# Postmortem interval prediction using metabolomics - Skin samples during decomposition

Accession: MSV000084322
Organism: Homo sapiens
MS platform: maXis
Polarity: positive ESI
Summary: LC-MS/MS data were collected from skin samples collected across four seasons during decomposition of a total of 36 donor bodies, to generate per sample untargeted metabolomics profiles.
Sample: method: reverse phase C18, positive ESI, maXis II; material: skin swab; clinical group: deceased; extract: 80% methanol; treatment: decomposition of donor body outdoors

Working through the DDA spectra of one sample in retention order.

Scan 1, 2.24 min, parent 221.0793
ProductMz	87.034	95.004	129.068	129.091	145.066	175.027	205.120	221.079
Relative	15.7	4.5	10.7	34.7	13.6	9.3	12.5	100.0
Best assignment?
Composition C10H14NaO4+; not identified further. This ion alone may not settle the call.
Peak formulas, by exact mass: m/z 129.091 C7H13O2+ (loss of C3HNaO2) | m/z 145.066 C10H9O+ (loss of H5NaO3) | m/z 221.079 precursor

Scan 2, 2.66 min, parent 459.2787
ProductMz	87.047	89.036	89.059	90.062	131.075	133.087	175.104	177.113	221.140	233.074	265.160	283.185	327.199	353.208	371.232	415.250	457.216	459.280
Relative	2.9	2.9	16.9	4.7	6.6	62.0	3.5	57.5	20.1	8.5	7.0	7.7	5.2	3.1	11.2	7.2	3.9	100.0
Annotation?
C20H42O11, seen as [M+H]+; assigned to decaethylene glycol, OCCOCCOCCOCCOCCOCCOCCOCCOCCOCCO. Class: Organooxygen compounds.
Ranked candidates for C20H42O11 [M+H]+: 91% decaethylene glycol, OCCOCCOCCOCCOCCOCCOCCOCCOCCOCCO | 9% none of these
Peak formulas, by exact mass: m/z 89.059 C4H9O2+ from *CCOCCO | m/z 133.087 C6H13O3+ from *CCOCCOCCO | m/z 177.113 C8H17O4+ from *CCOCCOCCOCCO | m/z 221.140 C10H21O5+ from *CCOCCOCCOCCOCCO | m/z 327.199 C14H31O8+ from *OCCOCCOCCOCCOCCOCCOCCO | m/z 371.232 C16H35O9+ from *OCCOCCOCCOCCOCCOCCOCCOCCO | m/z 415.250 C18H39O10+ (loss of C2H4O) | m/z 459.280 precursor

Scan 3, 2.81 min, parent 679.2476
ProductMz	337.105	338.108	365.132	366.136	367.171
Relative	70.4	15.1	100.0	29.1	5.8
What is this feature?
Unknown.
